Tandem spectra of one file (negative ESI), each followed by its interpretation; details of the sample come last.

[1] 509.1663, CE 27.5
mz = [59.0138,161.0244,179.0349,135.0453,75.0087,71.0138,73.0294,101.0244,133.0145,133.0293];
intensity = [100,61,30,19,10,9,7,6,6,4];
annotation = ["C2H3O2-","C9H5O3-","C9H7O4-","C8H7O2-","C2H3O3-","C3H3O2-","C3H5O2-","C4H5O3-","C4H5O5-","C8H5O2-"]
Annotation: C24H29O12-; most likely C24H30O12 as [M-H]-. No structure assigned. Likely class: Prenol lipids. (p = 0.96).
Candidates for C24H30O12 [M-H]-, with the chance of each: CC1(O)CC(O)C2C=COC(OC3OC(CO)C(O)C(O)C3OC(=O)C=Cc3ccc(O)c(O)c3)C21 (in silico): 0.07 | CC1(O)CC(OC(=O)C=Cc2ccc(O)c(O)c2)C2C=COC(OC3OC(CO)C(O)C(O)C3O)C21: 0.06 | not listed: 0.87

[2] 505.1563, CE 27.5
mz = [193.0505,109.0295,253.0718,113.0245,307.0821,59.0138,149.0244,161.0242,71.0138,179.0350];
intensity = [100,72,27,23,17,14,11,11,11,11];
annotation = ["C10H9O4-","C6H5O2-","C12H13O6-","C5H5O3-","C15H15O7-","C2H3O2-","C8H5O3-","C9H5O3-","C3H3O2-","C9H7O4-"]
Annotation: Ion formula C21H29O14-; adduct and structure open. (p = 0.99).

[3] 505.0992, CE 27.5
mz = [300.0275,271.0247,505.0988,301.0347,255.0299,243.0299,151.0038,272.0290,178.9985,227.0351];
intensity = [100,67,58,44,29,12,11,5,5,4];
annotation = ["C15H8O7-•","","precursor","","","C13H7O5-","","","","C13H7O4-"]
Annotation: Quercetin-3-O-glucosyl-6''-acetate, C23H22O13, [M-H]-, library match (level 2). SMILES c1(O)cc(O)c2c(=O)c(OC3OC(COC(C)=O)C(O)C(O)C3O)c(-c3ccc(O)c(O)c3)oc2c1 No standard was run, so an isomer is possible.

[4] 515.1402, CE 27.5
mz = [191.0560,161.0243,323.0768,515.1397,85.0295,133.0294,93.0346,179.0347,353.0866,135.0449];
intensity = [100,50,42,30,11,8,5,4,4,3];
annotation = ["C7H11O6-","C9H5O3-","","precursor","C4H5O2-","C8H5O2-","C6H5O-","","",""]
Annotation: Ion formula C22H27O14-; adduct and structure open. (p = 1.00).

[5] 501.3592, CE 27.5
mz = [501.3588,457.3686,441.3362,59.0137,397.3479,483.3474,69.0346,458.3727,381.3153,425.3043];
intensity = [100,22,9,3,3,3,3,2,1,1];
annotation = ["precursor","C30H49O3- loss of CO2","","C2H3O2-","C28H45O-","C31H47O4- loss of H2O","C4H5O-","","",""]
Annotation: Ion formula C31H49O5-; adduct and structure open. (p = 0.99).

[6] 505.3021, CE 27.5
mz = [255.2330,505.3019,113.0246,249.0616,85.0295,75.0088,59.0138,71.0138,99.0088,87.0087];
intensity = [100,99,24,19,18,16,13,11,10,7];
annotation = ["C16H31O2-","precursor","C5H5O3-","C9H13O8-","C4H5O2-","C2H3O3-","C2H3O2-","C3H3O2-","C4H3O3-","C3H3O3-"]
Annotation: C25H45O10-; most likely C25H46O10 as [M-H]-. No structure assigned. Likely class: Fatty Acyls. (p = 0.99).
Candidates for C25H46O10 [M-H]-, with the chance of each: CCCCCCCCCCCCCCCC(=O)OCC(O)COC1OC(C(=O)O)C(O)C(O)C1O (in silico): 0.09 | CCCCCCCCCCCCCCCC(=O)OCC(CO)OC1OC(C(=O)O)C(O)C(O)C1O (in silico): 0.05 | not listed: 0.86

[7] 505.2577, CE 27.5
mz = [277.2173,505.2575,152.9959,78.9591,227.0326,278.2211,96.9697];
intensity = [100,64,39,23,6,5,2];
annotation = ["C18H29O2-","precursor","C3H6O5P-","O3P-","C6H12O7P-","",""]
Annotation: Level 3: LPG 18:3 | C24H43O9P | [M-H]-.

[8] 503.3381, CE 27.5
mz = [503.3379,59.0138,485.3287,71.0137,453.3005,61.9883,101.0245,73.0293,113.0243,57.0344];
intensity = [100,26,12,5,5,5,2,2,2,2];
annotation = ["precursor","C2H3O2-","C30H45O5- loss of H2O","C3H3O2-","C29H41O4- loss of CH6O2","","C4H5O3-","C3H5O2-","C5H5O3-","C3H5O-"]
Annotation: Ion formula C30H47O6-; adduct and structure open. (p = 1.00).

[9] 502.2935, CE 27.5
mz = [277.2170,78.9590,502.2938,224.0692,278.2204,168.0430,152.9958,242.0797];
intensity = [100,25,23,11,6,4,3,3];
annotation = ["C18H29O2-","O3P-","precursor","C7H15NO5P-","","","",""]
Annotation: C25H45NO7P-; most likely C25H46NO7P as [M-H]-. No structure assigned. Likely class: Glycerophospholipids. (p = 0.99).
Candidates for C25H46NO7P [M-H]-, with the chance of each: CCC=CCC=CCC=CCCCCCCCC(=O)OCC(O)COP(=O)(O)OCCN(C)C: 0.43 | not listed: 0.57

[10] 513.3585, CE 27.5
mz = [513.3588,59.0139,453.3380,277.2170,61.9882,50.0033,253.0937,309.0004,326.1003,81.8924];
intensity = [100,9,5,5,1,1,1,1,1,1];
annotation = ["precursor","C2H3O2-","C30H45O3- loss of C2H4O2","C18H29O2-","","","","","",""]
Annotation: Ion formula C32H49O5-; adduct and structure open. (p = 0.96).

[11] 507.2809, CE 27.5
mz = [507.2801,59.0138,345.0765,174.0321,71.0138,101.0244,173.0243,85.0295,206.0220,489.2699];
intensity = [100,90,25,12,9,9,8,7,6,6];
annotation = ["precursor","C2H3O2-","","C10H6O3-•","C3H3O2-","C4H5O3-","","C4H5O2-","","C24H41O10- loss of H2O"]
Annotation: C24H43O11-; most likely C24H44O11 as [M-H]-. No structure assigned. (p = 0.88).

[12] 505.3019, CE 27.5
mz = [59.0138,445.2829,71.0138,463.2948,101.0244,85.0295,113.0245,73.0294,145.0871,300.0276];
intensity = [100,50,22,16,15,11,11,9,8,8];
annotation = ["C2H3O2-","C23H41O8- loss of C2H4O2","C3H3O2-","","C4H5O3-","C4H5O2-","C5H5O3-","C3H5O2-","C7H13O3-",""]
Annotation: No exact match. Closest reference: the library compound, CC(O)C=CC1C(C)C(OC2OC(CO)C(O)C(O)C2O)C(O)CC1(C)C ([M+CH3COO]- 449.2392), shifted by +56.0626 (+C4H8). Ion C25H45O10-, neutral C23H42O8. The formula is firmer than the structure.

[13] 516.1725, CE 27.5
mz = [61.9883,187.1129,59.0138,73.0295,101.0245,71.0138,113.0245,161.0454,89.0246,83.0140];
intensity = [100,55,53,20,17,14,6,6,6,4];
annotation = ["","C13H15O-","C2H3O2-","C3H5O2-","C4H5O3-","C3H3O2-","C5H5O3-","C6H9O5-","C3H5O3-","C4H3O2-"]
Annotation: Precursor ion composition C22H30NO13-; no structure assigned.

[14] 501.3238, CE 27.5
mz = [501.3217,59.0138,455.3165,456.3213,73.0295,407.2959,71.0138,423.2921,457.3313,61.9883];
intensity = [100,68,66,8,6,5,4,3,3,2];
annotation = ["precursor","C2H3O2-","C29H43O4- loss of CH2O2","","C3H5O2-","C28H39O2- loss of C2H6O4","C3H3O2-","C28H39O3- loss of C2H6O3","",""]
Annotation: Ion formula C30H45O6-; adduct and structure open. (p = 0.99).

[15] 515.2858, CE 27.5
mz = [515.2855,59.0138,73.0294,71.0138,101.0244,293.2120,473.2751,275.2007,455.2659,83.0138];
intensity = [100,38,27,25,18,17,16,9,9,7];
annotation = ["precursor","C2H3O2-","C3H5O2-","C3H3O2-","C4H5O3-","C18H29O3-","C24H41O9- loss of C2H2O","","C24H39O8- loss of C2H4O2","C4H3O2-"]
Annotation: Ion formula C26H43O10-; adduct and structure open. (p = 1.00).

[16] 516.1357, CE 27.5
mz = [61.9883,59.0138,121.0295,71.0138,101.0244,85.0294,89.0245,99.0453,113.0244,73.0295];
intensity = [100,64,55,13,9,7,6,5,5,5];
annotation = ["","C2H3O2-","C7H5O2-","C3H3O2-","C4H5O3-","C4H5O2-","C3H5O3-","C5H7O2-","C5H5O3-","C3H5O2-"]
Annotation: Level 4: C21H26NO14-.

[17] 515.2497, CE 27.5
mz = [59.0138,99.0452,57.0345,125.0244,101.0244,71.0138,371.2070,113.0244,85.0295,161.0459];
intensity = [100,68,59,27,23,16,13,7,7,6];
annotation = ["C2H3O2-","C5H7O2-","C3H5O-","C6H5O3-","C4H5O3-","C3H3O2-","C19H31O7-","C5H5O3-","C4H5O2-","C6H9O5-"]
Annotation: C25H39O11-; most likely C25H40O11 as [M-H]-. No structure assigned. Likely class: Saccharolipids. (p = 0.99).

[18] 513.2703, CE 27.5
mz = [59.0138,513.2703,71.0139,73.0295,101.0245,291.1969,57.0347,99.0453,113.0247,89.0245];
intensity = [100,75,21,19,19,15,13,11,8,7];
annotation = ["C2H3O2-","precursor","C3H3O2-","C3H5O2-","C4H5O3-","C18H27O3-","C3H5O-","C5H7O2-","C5H5O3-","C3H5O3-"]
Annotation: C26H41O10-; most likely C26H42O10 as [M-H]-. No structure assigned. (p = 0.95).

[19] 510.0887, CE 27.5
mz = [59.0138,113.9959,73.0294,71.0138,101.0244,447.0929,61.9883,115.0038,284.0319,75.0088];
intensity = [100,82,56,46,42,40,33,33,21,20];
annotation = ["C2H3O2-","C4H2O4-•","C3H5O2-","C3H3O2-","C4H5O3-","","","C4H3O4-","","C2H3O3-"]
Annotation: The ion is best explained as C21H20NO14-.

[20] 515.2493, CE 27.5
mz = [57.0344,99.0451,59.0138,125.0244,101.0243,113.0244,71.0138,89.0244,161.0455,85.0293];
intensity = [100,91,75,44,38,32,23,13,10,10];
annotation = ["C3H5O-","C5H7O2-","C2H3O2-","C6H5O3-","C4H5O3-","C5H5O3-","C3H3O2-","C3H5O3-","C6H9O5-","C4H5O2-"]
Annotation: C25H39O11-; most likely C25H40O11 as [M-H]-. No structure assigned. (p = 0.99).

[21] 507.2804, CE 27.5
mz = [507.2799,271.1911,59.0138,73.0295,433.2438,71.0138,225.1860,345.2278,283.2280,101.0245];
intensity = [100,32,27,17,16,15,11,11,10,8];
annotation = ["precursor","C15H27O4-","C2H3O2-","C3H5O2-","C21H37O9- loss of C3H6O2","C3H3O2-","C14H25O2-","C18H33O6-","C17H31O3-","C4H5O3-"]
Annotation: Ion formula C24H43O11-; adduct and structure open. (p = 0.97).

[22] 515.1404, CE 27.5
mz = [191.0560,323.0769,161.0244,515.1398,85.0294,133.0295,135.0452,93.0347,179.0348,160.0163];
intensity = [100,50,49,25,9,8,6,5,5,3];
annotation = ["C7H11O6-","C15H15O8-","C9H5O3-","precursor","C4H5O2-","C8H5O2-","C8H7O2-","C6H5O-","C9H7O4-",""]
Annotation: Ion formula C22H27O14-; adduct and structure open. (p = 1.00).

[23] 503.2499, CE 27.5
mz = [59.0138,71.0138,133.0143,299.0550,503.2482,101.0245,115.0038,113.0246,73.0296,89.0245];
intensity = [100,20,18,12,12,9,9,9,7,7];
annotation = ["C2H3O2-","C3H3O2-","C4H5O5-","","precursor","C4H5O3-","C4H3O4-","C5H5O3-","C3H5O2-","C3H5O3-"]
Annotation: Ion formula C24H39O11-; adduct and structure open. (p = 0.99).

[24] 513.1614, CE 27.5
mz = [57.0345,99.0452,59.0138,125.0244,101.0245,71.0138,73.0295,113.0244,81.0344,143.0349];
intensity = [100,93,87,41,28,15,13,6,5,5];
annotation = ["C3H5O-","C5H7O2-","C2H3O2-","C6H5O3-","C4H5O3-","C3H3O2-","C3H5O2-","C5H5O3-","C5H5O-","C6H7O4-"]
Annotation: C23H29O13-; most likely C23H30O13 as [M-H]-. No structure assigned. (p = 0.96).

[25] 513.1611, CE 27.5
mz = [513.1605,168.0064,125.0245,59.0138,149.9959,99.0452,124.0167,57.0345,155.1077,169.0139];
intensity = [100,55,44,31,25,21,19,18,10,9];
annotation = ["precursor","C7H4O5-•","C6H5O3-","C2H3O2-","","C5H7O2-","C6H4O3-•","C3H5O-","C9H15O2-","C7H5O5-"]
Annotation: C23H29O13-; most likely C23H30O13 as [M-H]-. No structure assigned. (p = 0.96).

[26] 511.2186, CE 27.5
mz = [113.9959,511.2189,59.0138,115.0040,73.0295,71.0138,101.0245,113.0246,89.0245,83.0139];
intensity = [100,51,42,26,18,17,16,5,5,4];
annotation = ["C4H2O4-•","precursor","C2H3O2-","C4H3O4-","C3H5O2-","C3H3O2-","C4H5O3-","C5H5O3-","C3H5O3-","C4H3O2-"]
Annotation: Tentative composition C25H35O11-. (p = 0.83).

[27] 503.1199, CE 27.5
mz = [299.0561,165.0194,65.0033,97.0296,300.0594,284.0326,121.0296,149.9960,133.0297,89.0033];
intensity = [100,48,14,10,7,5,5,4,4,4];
annotation = ["C16H11O6-","C8H5O4-","C4HO-","C5H5O2-","","","C7H5O2-","","",""]
Annotation: C24H23O12-; most likely C24H24O12 as [M-H]-. No structure assigned. (p = 0.99).

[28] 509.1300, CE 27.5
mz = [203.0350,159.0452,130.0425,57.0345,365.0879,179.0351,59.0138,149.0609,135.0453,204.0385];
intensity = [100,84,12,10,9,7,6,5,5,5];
annotation = ["C11H7O4-","C10H7O2-","C9H6O-•","C3H5O-","C17H17O9-","C9H7O4-","C2H3O2-","C9H9O2-","C8H7O2-",""]
Annotation: C23H25O13-; most likely C23H26O13 as [M-H]-. No structure assigned. Likely class: Saccharolipids. (p = 0.99).
Candidates for C23H26O13 [M-H]-, with the chance of each: CC(O)(CC(=O)O)CC(=O)OCC1OC(Oc2cc3occc3cc2C=CC(=O)O)C(O)C(O)C1O (in silico): 0.20 | CC(O)(CC(=O)O)CC(=O)OCC1OC(Oc2c(C=CC(=O)O)ccc3occc23)C(O)C(O)C1O (in silico): 0.04 | not listed: 0.76

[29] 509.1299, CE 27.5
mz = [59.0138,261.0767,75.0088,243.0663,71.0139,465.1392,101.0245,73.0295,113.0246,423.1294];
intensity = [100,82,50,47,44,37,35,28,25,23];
annotation = ["C2H3O2-","C14H13O5-","C2H3O3-","C14H11O4-","C3H3O2-","","C4H5O3-","C3H5O2-","C5H5O3-","C20H23O10- loss of C3H2O3"]
Annotation: C23H25O13-; most likely C23H26O13 as [M-H]-. No structure assigned. (p = 1.00).

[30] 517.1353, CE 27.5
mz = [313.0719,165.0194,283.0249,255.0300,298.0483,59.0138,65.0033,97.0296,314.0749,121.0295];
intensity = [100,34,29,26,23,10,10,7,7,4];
annotation = ["C17H13O6-","C8H5O4-","","","C16H10O6-•","C2H3O2-","C4HO-","C5H5O2-","",""]
Annotation: C25H25O12-; most likely C25H26O12 as [M-H]-. No structure assigned. Likely class: Flavonoids. (p = 0.97).

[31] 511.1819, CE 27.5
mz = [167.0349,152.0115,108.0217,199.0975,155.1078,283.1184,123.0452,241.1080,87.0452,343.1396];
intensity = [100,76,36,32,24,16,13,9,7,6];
annotation = ["C8H7O4-","C7H4O4-•","C6H4O2-•","C10H15O4-","C9H15O2-","C14H19O6-","C7H7O2-","C12H17O5-","C4H7O2-","C16H23O8-"]
Annotation: C24H31O12-; most likely C24H32O12 as [M-H]-. No structure assigned. (p = 0.99).

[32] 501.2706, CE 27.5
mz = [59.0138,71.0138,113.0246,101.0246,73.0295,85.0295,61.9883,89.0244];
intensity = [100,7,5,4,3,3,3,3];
annotation = ["C2H3O2-","C3H3O2-","C5H5O3-","C4H5O3-","","","",""]
Annotation: The ion is best explained as C25H41O10-.

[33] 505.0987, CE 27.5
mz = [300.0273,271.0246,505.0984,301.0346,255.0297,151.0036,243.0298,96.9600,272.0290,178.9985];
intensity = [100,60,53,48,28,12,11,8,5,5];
annotation = ["C15H8O7-•","","precursor","","","","C13H7O5-","","",""]
Annotation: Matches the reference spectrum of Quercetin-3-O-glucosyl-6''-acetate. Formula C23H22O13, ion [M-H]-, structure CC(=O)OCC1OC(Oc2c(-c3ccc(O)c(O)c3)oc3cc(O)cc(O)c3c2=O)C(O)C(O)C1O. No standard was run, so an isomer is possible. Belongs to Flavonoids.

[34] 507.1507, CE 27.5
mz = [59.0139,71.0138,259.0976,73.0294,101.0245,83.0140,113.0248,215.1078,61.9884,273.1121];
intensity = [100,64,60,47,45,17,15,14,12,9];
annotation = ["C2H3O2-","C3H3O2-","C15H15O4-","C3H5O2-","C4H5O3-","C4H3O2-","C5H5O3-","C14H15O2-","",""]
Annotation: Ion formula C24H27O12-; adduct and structure open. (p = 0.93).

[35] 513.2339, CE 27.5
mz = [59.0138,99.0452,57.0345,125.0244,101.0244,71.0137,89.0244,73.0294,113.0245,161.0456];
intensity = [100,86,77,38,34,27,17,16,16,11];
annotation = ["C2H3O2-","C5H7O2-","C3H5O-","C6H5O3-","C4H5O3-","C3H3O2-","C3H5O3-","C3H5O2-","C5H5O3-","C6H9O5-"]
Annotation: C25H37O11-; most likely C25H38O11 as [M-H]-. No structure assigned. (p = 0.99).
Candidates for C25H38O11 [M-H]-, with the chance of each: CC1=CC(=O)CC(C)(C)C1C=CC(C)OC1OC(COC(=O)CC(C)(O)CC(=O)O)C(O)C(O)C1O (in silico): 0.06 | CC1=CC(=O)CC(C)(C)C1C=CC(C)OC1OC(CO)C(O)C(OC(=O)CC(C)(O)CC(=O)O)C1O (in silico): 0.05 | not listed: 0.89

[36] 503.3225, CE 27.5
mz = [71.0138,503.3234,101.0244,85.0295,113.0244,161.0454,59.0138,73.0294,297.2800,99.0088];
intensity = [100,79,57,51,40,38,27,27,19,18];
annotation = ["C3H3O2-","precursor","C4H5O3-","C4H5O2-","C5H5O3-","C6H9O5-","C2H3O2-","C3H5O2-","C19H37O2-","C4H3O3-"]
Annotation: Ion formula C26H47O9-; adduct and structure open. (p = 0.93).

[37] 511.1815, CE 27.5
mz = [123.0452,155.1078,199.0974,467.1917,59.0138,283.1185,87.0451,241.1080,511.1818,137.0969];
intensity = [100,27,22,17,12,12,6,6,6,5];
annotation = ["C7H7O2-","C9H15O2-","C10H15O4-","C23H31O10- loss of CO2","C2H3O2-","C14H19O6-","C4H7O2-","C12H17O5-","precursor","C9H13O-"]
Annotation: C24H31O12-; most likely C24H32O12 as [M-H]-. No structure assigned. (p = 0.98).

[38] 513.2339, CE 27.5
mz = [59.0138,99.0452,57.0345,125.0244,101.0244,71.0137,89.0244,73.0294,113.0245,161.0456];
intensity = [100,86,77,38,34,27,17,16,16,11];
annotation = ["C2H3O2-","C5H7O2-","C3H5O-","C6H5O3-","C4H5O3-","C3H3O2-","C3H5O3-","C3H5O2-","C5H5O3-","C6H9O5-"]
Annotation: C25H37O11-; most likely C25H38O11 as [M-H]-. No structure assigned. (p = 0.99).
Candidates for C25H38O11 [M-H]-, with the chance of each: CC1=CC(=O)CC(C)(C)C1C=CC(C)OC1OC(COC(=O)CC(C)(O)CC(=O)O)C(O)C(O)C1O (in silico): 0.06 | CC1=CC(=O)CC(C)(C)C1C=CC(C)OC1OC(CO)C(O)C(OC(=O)CC(C)(O)CC(=O)O)C1O (in silico): 0.05 | not listed: 0.89

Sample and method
Organism listed for the study: Ficus carica
Instrument: Q Exactive
Study: Reference metabolome of Ficus carica, several tissues, redundant spectra removed
